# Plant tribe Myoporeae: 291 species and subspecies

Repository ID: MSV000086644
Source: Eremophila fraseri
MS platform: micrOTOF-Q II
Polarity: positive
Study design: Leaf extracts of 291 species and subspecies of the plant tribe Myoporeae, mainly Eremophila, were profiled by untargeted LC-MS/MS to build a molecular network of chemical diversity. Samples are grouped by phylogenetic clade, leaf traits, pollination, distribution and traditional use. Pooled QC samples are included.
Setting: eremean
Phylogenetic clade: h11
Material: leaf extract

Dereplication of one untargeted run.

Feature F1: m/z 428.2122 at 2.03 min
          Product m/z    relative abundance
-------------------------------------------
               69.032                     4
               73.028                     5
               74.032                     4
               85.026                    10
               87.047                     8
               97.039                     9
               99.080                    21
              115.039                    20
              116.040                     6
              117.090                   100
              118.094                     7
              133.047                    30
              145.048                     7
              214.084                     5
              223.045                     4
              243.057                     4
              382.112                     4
Likely formula C17H30O11 ([M+NH4]+, ion C17H34NO11+).
Peak assignments: m/z 73.028 C3H5O2+; m/z 99.080 C6H11O+; m/z 115.039 C5H7O3+; m/z 117.090 C6H13O2+; m/z 145.048 C6H9O4+; m/z 214.084 C13H12NO2+; m/z 223.045 C7H11O8+

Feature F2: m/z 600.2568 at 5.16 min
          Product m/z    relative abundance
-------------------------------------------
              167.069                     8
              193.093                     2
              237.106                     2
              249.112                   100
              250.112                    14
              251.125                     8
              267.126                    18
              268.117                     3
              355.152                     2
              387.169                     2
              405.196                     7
Lyoniresinol 9'-glucoside, COc1cc(C2c3c(cc(OC)c(O)c3OC)CC(CO)C2COC2OC(CO)C(O)C(O)C2O)cc(OC)c1O or a close isomer (C28H38O13, [M+NH4]+). Likely class: Lignan glycosides.
Peak assignments: m/z 167.069 C9H11O3+; m/z 249.112 C14H17O4+; m/z 251.125 C14H19O4+; m/z 405.196 C15H33O12+
Candidates for C28H38O13 [M+NH4]+, with the chance of each: 0.28 Lyoniresinol 9'-glucoside, COc1cc(C2c3c(cc(OC)c(O)c3OC)CC(CO)C2COC2OC(CO)C(O)C(O)C2O)cc(OC)c1O; 0.17 Lyoniresinol 9-glucoside, COc1cc(C2c3c(cc(OC)c(O)c3OC)CC(COC3OC(CO)C(O)C(O)C3O)C2CO)cc(OC)c1O; 0.55 other

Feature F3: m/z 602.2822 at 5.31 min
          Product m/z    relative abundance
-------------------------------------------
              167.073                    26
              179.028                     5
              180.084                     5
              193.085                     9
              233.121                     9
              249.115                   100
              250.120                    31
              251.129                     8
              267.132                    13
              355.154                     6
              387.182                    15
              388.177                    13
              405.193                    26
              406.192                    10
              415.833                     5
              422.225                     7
Composition C28H44NO13+; not identified further.
Peak assignments: m/z 193.085 C11H13O3+; m/z 251.129 C14H19O4+; m/z 387.182 C15H31O11+; m/z 388.177 C14H30NO11+; m/z 406.192 C14H32NO12+

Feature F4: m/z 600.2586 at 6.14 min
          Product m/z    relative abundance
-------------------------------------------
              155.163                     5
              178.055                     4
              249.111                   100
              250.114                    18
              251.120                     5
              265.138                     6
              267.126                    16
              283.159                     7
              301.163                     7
Lyoniresinol 9'-glucoside, COc1cc(C2c3c(cc(OC)c(O)c3OC)CC(CO)C2COC2OC(CO)C(O)C(O)C2O)cc(OC)c1O or a close isomer (C28H38O13, [M+NH4]+). Likely class: Lignan glycosides.
Peak assignments: m/z 249.111 C14H17O4+; m/z 301.163 C15H25O6+
Candidates for C28H38O13 [M+NH4]+, with the chance of each: 0.28 Lyoniresinol 9'-glucoside, COc1cc(C2c3c(cc(OC)c(O)c3OC)CC(CO)C2COC2OC(CO)C(O)C(O)C2O)cc(OC)c1O; 0.17 Lyoniresinol 9-glucoside, COc1cc(C2c3c(cc(OC)c(O)c3OC)CC(COC3OC(CO)C(O)C(O)C3O)C2CO)cc(OC)c1O; 0.55 other

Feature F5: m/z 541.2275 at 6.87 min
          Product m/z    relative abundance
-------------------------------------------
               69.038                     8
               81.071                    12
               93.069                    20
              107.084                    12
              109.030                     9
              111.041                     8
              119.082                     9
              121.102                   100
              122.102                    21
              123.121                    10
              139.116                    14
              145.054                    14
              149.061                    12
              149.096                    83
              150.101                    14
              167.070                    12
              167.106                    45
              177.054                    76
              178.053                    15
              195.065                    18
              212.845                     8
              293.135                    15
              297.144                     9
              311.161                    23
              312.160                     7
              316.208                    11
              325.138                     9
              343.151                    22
Composition C26H37O12+; not identified further.
Peak assignments: m/z 81.071 C6H9+; m/z 93.069 C7H9+; m/z 107.084 C8H11+; m/z 109.030 C6H5O2+; m/z 121.102 C9H13+; m/z 149.061 C9H9O2+; m/z 149.096 C10H13O+; m/z 167.070 C9H11O3+; m/z 167.106 C10H15O2+; m/z 177.054 C10H9O3+; m/z 195.065 C10H11O4+; m/z 311.161 C20H23O3+; m/z 343.151 C20H23O5+

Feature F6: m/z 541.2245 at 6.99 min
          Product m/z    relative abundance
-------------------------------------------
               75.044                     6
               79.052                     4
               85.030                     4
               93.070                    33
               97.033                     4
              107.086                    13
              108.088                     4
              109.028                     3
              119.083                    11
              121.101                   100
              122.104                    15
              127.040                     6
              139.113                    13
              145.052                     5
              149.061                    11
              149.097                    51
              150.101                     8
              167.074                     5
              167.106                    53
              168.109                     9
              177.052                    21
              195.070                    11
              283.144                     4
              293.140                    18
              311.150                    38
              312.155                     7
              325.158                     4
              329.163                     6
Composition C26H37O12+; not identified further.
Peak assignments: m/z 75.044 C3H7O2+; m/z 79.052 C6H7+; m/z 93.070 C7H9+; m/z 107.086 C8H11+; m/z 121.101 C9H13+; m/z 127.040 C6H7O3+; m/z 139.113 C9H15O+; m/z 149.061 C9H9O2+; m/z 149.097 C10H13O+; m/z 167.106 C10H15O2+; m/z 293.140 C16H21O5+; m/z 311.150 C16H23O6+; m/z 329.163 C16H25O7+

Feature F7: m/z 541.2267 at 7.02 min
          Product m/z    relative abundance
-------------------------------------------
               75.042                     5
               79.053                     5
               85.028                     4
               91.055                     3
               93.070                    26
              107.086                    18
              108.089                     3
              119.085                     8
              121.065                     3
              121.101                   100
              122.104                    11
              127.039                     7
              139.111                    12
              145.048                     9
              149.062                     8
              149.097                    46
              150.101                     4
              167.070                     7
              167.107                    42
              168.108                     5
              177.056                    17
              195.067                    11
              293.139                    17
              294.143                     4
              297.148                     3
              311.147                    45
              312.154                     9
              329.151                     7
Composition C26H37O12+; not identified further.
Peak assignments: m/z 75.042 C3H7O2+; m/z 79.053 C6H7+; m/z 85.028 C4H5O2+; m/z 93.070 C7H9+; m/z 107.086 C8H11+; m/z 119.085 C9H11+; m/z 121.101 C9H13+; m/z 127.039 C6H7O3+; m/z 139.111 C9H15O+; m/z 145.048 C6H9O4+; m/z 149.097 C10H13O+; m/z 167.070 C9H11O3+; m/z 167.107 C10H15O2+; m/z 177.056 C10H9O3+; m/z 195.067 C10H11O4+; m/z 293.139 C16H21O5+; m/z 311.147 C16H23O6+; m/z 329.151 C23H21O2+

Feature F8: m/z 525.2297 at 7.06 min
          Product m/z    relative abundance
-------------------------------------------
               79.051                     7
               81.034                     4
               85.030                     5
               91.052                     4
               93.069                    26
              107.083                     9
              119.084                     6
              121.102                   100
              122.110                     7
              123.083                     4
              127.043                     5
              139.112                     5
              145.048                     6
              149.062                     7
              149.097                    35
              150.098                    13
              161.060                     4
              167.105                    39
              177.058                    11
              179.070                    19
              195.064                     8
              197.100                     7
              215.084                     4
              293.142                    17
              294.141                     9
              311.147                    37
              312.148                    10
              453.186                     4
Composition C26H37O11+; not identified further.
Peak assignments: m/z 85.030 C4H5O2+; m/z 93.069 C7H9+; m/z 119.084 C9H11+; m/z 121.102 C9H13+; m/z 139.112 C9H15O+; m/z 145.048 C6H9O4+; m/z 149.097 C10H13O+; m/z 167.105 C10H15O2+; m/z 179.070 C10H11O3+; m/z 195.064 C10H11O4+; m/z 197.100 C7H17O6+; m/z 215.084 C17H11+; m/z 311.147 C16H23O6+; m/z 453.186 C26H29O7+ loss of H8O4

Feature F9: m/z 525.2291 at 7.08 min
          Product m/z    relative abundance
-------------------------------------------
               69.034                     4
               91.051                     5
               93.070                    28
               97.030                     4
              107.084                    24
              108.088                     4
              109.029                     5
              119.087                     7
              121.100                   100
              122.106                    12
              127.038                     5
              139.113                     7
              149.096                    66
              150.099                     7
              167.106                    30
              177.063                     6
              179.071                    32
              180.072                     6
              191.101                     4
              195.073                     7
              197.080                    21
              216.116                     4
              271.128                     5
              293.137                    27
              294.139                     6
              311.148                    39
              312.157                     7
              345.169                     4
Composition C26H37O11+; not identified further.
Peak assignments: m/z 69.034 C4H5O+; m/z 93.070 C7H9+; m/z 97.030 C5H5O2+; m/z 107.084 C8H11+; m/z 109.029 C6H5O2+; m/z 119.087 C9H11+; m/z 121.100 C9H13+; m/z 127.038 C6H7O3+; m/z 139.113 C9H15O+; m/z 149.096 C10H13O+; m/z 167.106 C10H15O2+; m/z 179.071 C10H11O3+; m/z 197.080 C10H13O4+; m/z 293.137 C16H21O5+; m/z 311.148 C16H23O6+; m/z 345.169 C20H25O5+

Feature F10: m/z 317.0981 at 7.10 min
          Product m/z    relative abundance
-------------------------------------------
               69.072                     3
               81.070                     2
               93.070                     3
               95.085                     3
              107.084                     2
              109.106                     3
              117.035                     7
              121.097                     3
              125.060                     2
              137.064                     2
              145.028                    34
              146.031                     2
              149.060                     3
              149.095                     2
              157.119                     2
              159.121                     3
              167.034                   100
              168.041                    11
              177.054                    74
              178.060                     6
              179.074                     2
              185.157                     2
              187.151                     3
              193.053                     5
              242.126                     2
Likely formula C17H16O6 ([M+H]+, ion C17H17O6+).
Peak assignments: m/z 117.035 C8H5O+; m/z 145.028 C9H5O2+; m/z 167.034 C8H7O4+; m/z 177.054 C10H9O3+

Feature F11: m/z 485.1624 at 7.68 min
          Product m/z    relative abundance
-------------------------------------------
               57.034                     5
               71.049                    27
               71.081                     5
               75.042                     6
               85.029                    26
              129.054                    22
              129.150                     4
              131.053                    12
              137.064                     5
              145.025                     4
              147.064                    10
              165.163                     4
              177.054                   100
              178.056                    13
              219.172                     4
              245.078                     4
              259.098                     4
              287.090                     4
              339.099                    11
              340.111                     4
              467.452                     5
Composition C22H29O12+; not identified further.
Peak assignments: m/z 57.034 C3H5O+; m/z 71.049 C4H7O+; m/z 75.042 C3H7O2+; m/z 85.029 C4H5O2+; m/z 129.054 C6H9O3+; m/z 147.064 C6H11O4+; m/z 165.163 C12H21+; m/z 177.054 C10H9O3+; m/z 219.172 C15H23O+; m/z 287.090 C16H15O5+

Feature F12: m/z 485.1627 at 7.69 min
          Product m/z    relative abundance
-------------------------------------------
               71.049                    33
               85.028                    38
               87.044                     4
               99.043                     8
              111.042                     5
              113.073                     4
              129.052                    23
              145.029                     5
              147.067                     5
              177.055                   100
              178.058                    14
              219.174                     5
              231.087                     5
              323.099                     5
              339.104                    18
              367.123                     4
Composition C22H29O12+; not identified further.
Peak assignments: m/z 71.049 C4H7O+; m/z 85.028 C4H5O2+; m/z 87.044 C4H7O2+; m/z 99.043 C5H7O2+; m/z 145.029 C9H5O2+; m/z 177.055 C10H9O3+; m/z 219.174 C15H23O+; m/z 231.087 C10H15O6+; m/z 323.099 C12H19O10+; m/z 339.104 C16H19O8+

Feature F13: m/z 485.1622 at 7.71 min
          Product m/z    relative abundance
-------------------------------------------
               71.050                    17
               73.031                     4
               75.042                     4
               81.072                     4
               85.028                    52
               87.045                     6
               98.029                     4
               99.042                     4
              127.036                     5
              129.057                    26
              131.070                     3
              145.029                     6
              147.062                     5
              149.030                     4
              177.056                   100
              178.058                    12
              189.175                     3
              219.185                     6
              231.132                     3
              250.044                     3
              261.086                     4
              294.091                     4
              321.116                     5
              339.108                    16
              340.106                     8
Composition C22H29O12+; not identified further.
Peak assignments: m/z 71.050 C4H7O+; m/z 85.028 C4H5O2+; m/z 87.045 C4H7O2+; m/z 99.042 C5H7O2+; m/z 145.029 C9H5O2+; m/z 177.056 C10H9O3+; m/z 321.116 C13H21O9+; m/z 339.108 C16H19O8+

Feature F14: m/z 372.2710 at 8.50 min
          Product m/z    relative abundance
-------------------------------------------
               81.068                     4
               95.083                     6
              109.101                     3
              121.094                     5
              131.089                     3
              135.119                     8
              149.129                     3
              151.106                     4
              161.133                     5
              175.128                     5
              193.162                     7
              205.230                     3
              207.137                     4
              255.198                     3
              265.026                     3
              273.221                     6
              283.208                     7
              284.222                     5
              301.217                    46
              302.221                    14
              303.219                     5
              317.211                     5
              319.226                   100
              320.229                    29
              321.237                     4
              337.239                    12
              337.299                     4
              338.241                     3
Composition C20H38NO5+; not identified further.
Peak assignments: m/z 161.133 C12H17+; m/z 273.221 C19H29O+ loss of CH9NO4; m/z 283.208 C20H27O+ loss of H11NO4; m/z 284.222 C16H30NO3+ loss of C4H8O2; m/z 301.217 C20H29O2+ loss of H9NO3; m/z 319.226 C20H31O3+ loss of 2 H2O + NH3; m/z 337.239 C20H33O4+ loss of H2O + NH3

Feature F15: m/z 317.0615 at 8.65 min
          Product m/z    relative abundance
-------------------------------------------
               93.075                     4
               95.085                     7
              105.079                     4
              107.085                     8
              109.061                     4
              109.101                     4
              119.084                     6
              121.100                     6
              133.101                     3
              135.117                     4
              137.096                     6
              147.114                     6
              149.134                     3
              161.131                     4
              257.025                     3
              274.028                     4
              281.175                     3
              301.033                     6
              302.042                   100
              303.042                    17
Composition C16H13O7+; not identified further. Likely class: Flavonoids.
Peak assignments: m/z 301.033 C15H9O7+ loss of CH4

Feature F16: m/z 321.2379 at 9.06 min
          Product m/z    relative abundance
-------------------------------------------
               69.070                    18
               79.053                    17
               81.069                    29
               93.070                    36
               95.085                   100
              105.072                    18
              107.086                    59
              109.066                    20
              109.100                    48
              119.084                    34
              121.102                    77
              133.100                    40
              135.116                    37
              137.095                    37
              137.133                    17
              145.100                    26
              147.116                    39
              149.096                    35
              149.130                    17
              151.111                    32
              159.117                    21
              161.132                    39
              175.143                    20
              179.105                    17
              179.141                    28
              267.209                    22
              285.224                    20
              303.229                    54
Composition C20H33O3+; not identified further.
Peak assignments: m/z 69.070 C5H9+; m/z 79.053 C6H7+; m/z 81.069 C6H9+; m/z 93.070 C7H9+; m/z 95.085 C7H11+; m/z 105.072 C8H9+; m/z 107.086 C8H11+; m/z 109.066 C7H9O+; m/z 109.100 C8H13+; m/z 119.084 C9H11+; m/z 121.102 C9H13+; m/z 133.100 C10H13+; m/z 135.116 C10H15+; m/z 137.095 C9H13O+; m/z 137.133 C10H17+; m/z 145.100 C11H13+; m/z 147.116 C11H15+; m/z 149.096 C10H13O+; m/z 151.111 C10H15O+; m/z 159.117 C12H15+; m/z 161.132 C12H17+; m/z 179.105 C11H15O2+; m/z 179.141 C12H19O+; m/z 267.209 C20H27+ loss of 3 H2O; m/z 285.224 C20H29O+ loss of 2 H2O; m/z 303.229 C20H31O2+ loss of H2O

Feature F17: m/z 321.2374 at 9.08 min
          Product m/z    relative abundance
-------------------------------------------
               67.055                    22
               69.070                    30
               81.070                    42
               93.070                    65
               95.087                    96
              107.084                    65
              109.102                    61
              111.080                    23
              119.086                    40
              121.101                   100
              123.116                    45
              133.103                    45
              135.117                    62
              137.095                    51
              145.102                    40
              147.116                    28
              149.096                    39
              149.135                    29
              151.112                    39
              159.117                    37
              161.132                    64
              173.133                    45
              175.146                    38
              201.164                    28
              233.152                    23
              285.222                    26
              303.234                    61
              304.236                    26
Composition C20H33O3+; not identified further.
Peak assignments: m/z 67.055 C5H7+; m/z 69.070 C5H9+; m/z 81.070 C6H9+; m/z 93.070 C7H9+; m/z 95.087 C7H11+; m/z 107.084 C8H11+; m/z 109.102 C8H13+; m/z 111.080 C7H11O+; m/z 119.086 C9H11+; m/z 121.101 C9H13+; m/z 123.116 C9H15+; m/z 133.103 C10H13+; m/z 135.117 C10H15+; m/z 137.095 C9H13O+; m/z 145.102 C11H13+; m/z 147.116 C11H15+; m/z 149.096 C10H13O+; m/z 151.112 C10H15O+; m/z 159.117 C12H15+; m/z 161.132 C12H17+; m/z 173.133 C13H17+; m/z 175.146 C13H19+; m/z 201.164 C15H21+; m/z 233.152 C15H21O2+ loss of C5H12O; m/z 285.222 C20H29O+ loss of 2 H2O; m/z 303.234 C20H31O2+ loss of H2O

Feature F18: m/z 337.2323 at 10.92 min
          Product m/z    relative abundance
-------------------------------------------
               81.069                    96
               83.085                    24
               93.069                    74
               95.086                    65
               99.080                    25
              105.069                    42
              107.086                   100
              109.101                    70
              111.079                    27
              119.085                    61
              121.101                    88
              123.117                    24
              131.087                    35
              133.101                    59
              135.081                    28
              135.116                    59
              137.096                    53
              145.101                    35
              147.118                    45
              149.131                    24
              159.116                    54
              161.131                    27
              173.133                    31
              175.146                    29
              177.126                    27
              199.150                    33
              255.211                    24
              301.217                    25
Composition C20H33O4+; not identified further.
Peak assignments: m/z 81.069 C6H9+; m/z 83.085 C6H11+; m/z 93.069 C7H9+; m/z 95.086 C7H11+; m/z 99.080 C6H11O+; m/z 105.069 C8H9+; m/z 107.086 C8H11+; m/z 109.101 C8H13+; m/z 111.079 C7H11O+; m/z 119.085 C9H11+; m/z 121.101 C9H13+; m/z 123.117 C9H15+; m/z 131.087 C10H11+; m/z 133.101 C10H13+; m/z 135.081 C9H11O+; m/z 135.116 C10H15+; m/z 137.096 C9H13O+; m/z 145.101 C11H13+; m/z 147.118 C11H15+; m/z 149.131 C11H17+; m/z 159.116 C12H15+; m/z 161.131 C12H17+; m/z 173.133 C13H17+; m/z 175.146 C13H19+; m/z 177.126 C12H17O+; m/z 255.211 C19H27+ loss of CH6O4; m/z 301.217 C20H29O2+ loss of 2 H2O

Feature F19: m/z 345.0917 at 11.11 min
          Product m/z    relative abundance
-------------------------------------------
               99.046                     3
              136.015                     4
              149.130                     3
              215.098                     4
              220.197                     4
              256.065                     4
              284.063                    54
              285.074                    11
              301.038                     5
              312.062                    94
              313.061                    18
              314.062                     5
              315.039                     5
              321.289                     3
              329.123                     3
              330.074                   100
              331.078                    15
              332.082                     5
Likely formula C18H16O7 ([M+H]+, ion C18H17O7+). Likely class: Flavonoids.
Peak assignments: m/z 285.074 C16H13O5+ loss of C2H4O2
Candidates for C18H16O7 [M+H]+, with the chance of each: 0.43 Cirsilineol, COc1cc(-c2cc(=O)c3c(O)c(OC)c(OC)cc3o2)ccc1O; 0.21 Eupatorin, COc1ccc(-c2cc(=O)c3c(O)c(OC)c(OC)cc3o2)cc1O; 0.36 other

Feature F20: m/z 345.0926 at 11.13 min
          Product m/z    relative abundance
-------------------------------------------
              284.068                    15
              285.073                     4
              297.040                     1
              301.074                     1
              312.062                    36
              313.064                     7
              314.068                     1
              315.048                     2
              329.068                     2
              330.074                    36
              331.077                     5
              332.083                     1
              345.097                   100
Likely formula C18H16O7 ([M+H]+, ion C18H17O7+). Likely class: Flavonoids.
Peak assignments: m/z 315.048 C16H11O7+ loss of C2H6; m/z 329.068 C17H13O7+ loss of CH4; m/z 345.097 C18H17O7+ precursor
Candidates for C18H16O7 [M+H]+, with the chance of each: 0.43 Cirsilineol, COc1cc(-c2cc(=O)c3c(O)c(OC)c(OC)cc3o2)ccc1O; 0.21 Eupatorin, COc1ccc(-c2cc(=O)c3c(O)c(OC)c(OC)cc3o2)cc1O; 0.36 other

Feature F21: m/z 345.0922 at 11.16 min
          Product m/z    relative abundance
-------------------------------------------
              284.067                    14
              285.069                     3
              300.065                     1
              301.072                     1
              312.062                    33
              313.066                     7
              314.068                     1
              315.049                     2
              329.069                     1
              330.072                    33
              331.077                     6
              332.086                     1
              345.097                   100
Likely formula C18H16O7 ([M+H]+, ion C18H17O7+). Likely class: Flavonoids.
Peak assignments: m/z 315.049 C16H11O7+ loss of C2H6; m/z 345.097 C18H17O7+ precursor
Candidates for C18H16O7 [M+H]+, with the chance of each: 0.43 Cirsilineol, COc1cc(-c2cc(=O)c3c(O)c(OC)c(OC)cc3o2)ccc1O; 0.21 Eupatorin, COc1ccc(-c2cc(=O)c3c(O)c(OC)c(OC)cc3o2)cc1O; 0.36 other

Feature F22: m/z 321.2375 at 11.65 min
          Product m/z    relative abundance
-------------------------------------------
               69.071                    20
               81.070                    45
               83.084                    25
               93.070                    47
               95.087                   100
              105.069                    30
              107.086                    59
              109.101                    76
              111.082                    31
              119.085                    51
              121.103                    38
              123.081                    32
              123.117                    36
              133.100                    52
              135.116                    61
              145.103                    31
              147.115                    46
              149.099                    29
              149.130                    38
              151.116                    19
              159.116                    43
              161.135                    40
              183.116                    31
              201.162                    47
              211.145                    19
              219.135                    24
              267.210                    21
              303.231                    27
Composition C20H33O3+; not identified further.
Peak assignments: m/z 69.071 C5H9+; m/z 81.070 C6H9+; m/z 83.084 C6H11+; m/z 93.070 C7H9+; m/z 95.087 C7H11+; m/z 105.069 C8H9+; m/z 107.086 C8H11+; m/z 109.101 C8H13+; m/z 119.085 C9H11+; m/z 123.081 C8H11O+; m/z 123.117 C9H15+; m/z 133.100 C10H13+; m/z 135.116 C10H15+; m/z 147.115 C11H15+; m/z 159.116 C12H15+; m/z 201.162 C15H21+; m/z 267.210 C20H27+ loss of 3 H2O; m/z 303.231 C20H31O2+ loss of H2O
